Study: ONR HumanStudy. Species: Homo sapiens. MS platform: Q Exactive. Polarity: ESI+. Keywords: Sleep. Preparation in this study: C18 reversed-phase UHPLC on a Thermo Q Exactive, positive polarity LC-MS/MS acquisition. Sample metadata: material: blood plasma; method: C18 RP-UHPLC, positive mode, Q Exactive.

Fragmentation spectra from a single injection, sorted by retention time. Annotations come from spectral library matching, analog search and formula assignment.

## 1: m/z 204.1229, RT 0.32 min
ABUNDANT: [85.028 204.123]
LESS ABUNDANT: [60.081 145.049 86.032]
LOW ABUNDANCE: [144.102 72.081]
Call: [M]+, C9H18NO4, CC(=O)OC(CC(=O)O)C[N+](C)(C)C, Acetylcarnitine [level 2].
Fragment ions: 204.123 precursor; 145.049 C6H9O4+ from *CC(CC(=O)O)OC(C)=O; 144.102 C7H14NO2+ (C2H4O2 lost); 85.028 C4H5O2+ acylcarnitine marker; 60.081 C3H10N+ protonated trimethylamine

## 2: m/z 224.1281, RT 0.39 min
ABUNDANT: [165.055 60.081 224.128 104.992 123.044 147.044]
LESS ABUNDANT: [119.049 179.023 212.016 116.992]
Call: Ion formula C12H18NO3+; adduct and structure open.
Fragment ions: 224.128 precursor; 165.055 C9H9O3+ (C3H9N lost); 147.044 C9H7O2+ (C3H11NO lost); 123.044 C7H7O2+ (C5H11NO lost); 119.049 C8H7O+ (C4H11NO2 lost); 60.081 C3H10N+ (C9H8O3 lost)

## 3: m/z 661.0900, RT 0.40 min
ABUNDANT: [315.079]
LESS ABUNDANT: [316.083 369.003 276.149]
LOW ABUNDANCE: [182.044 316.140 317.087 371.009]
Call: Unknown.

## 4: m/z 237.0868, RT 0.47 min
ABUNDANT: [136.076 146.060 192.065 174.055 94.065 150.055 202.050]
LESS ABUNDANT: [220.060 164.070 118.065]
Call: C11H12N2O4, seen as [M+H]+. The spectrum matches Formylkynurenine, NC(CC(=O)c1ccccc1NC=O)C(=O)O (MSI level 2).
Fragment ions: 220.060 C11H10NO4+ (NH3 lost); 202.050 C11H8NO3+ (H2O + NH3 lost); 192.065 C10H10NO3+ (CH3NO lost); 174.055 C10H8NO2+ (CH5NO2 lost); 164.070 C9H10NO2+ from *CC(=O)c1ccccc1NC=O; 150.055 C8H8NO2+ from *C(=O)c1ccccc1NC=O; 146.060 C9H8NO+ (C2H5NO3 lost); 136.076 C8H10NO+ (C3H3NO3 lost); 118.065 C8H8N+ (C3H5NO4 lost); 94.065 C6H8N+ (C5H5NO4 lost)

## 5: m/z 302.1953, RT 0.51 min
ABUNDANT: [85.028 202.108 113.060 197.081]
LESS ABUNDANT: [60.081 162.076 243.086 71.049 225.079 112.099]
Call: [M+H]+ of CAR 8:1;O, C15H27NO5 (rule-based lipid annotation). Only the carbons, unsaturation and extra oxygens of the chain are known.
Fragment ions: 202.108 C9H16NO4+ (C6H12O lost); 162.076 C6H12NO4+ (C9H16O lost); 113.060 C6H9O2+ (C9H19NO3 lost); 85.028 C4H5O2+; 71.049 C4H7O+; 60.081 C3H10N+

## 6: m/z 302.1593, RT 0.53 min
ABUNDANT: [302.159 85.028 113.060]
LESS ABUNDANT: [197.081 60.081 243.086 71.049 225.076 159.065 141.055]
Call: Fragments are those of a acylcarnitine. Mass fits CAR 7:2;O2, C14H23NO6, as [M+H]+.
Fragment ions: 302.159 precursor; 243.086 C11H15O6+ (C3H9N lost); 225.076 C11H13O5+ (C3H11NO lost); 197.081 C10H13O4+ (C4H11NO2 lost); 159.065 C7H11O4+ (C7H13NO2 lost); 141.055 C7H9O3+ (C7H15NO3 lost); 113.060 C6H9O2+ (C8H15NO4 lost); 85.028 C4H5O2+; 71.049 C4H7O+; 60.081 C3H10N+

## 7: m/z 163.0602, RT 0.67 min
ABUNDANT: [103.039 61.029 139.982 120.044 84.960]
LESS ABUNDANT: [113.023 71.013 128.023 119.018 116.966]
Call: Ion formula C6H11O5+; adduct and structure open.
Fragment ions: 113.023 C5H5O3+ (CH6O2 lost); 103.039 C4H7O3+ (C2H4O2 lost); 71.013 C3H3O2+ (C3H8O3 lost); 61.029 C2H5O2+ (C4H6O3 lost)

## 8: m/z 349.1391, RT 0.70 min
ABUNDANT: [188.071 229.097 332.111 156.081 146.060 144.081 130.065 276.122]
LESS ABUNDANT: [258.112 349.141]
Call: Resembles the [M+H]+ spectrum of 1-beta-D-Glucopyranosyl-L-tryptophan (NC(Cc1cn(C2OC(CO)C(O)C(O)C2O)c2ccccc12)C(=O)O, m/z 367.1500); the precursor differs by -H2O. That gives C17H21N2O6+. The formula is firmer than the structure.
Fragment ions: 349.141 precursor; 332.111 C17H18NO6+ (NH3 lost); 276.122 C15H18NO4+ (C2H3NO2 lost); 258.112 C15H16NO3+ (C2H5NO3 lost); 229.097 C13H13N2O2+ (C4H8O4 lost); 188.071 C11H10NO2+ (C6H11NO4 lost); 156.081 C11H10N+ (C6H11NO6 lost); 146.060 C9H8NO+; 144.081 C10H10N+; 130.065 C9H8N+
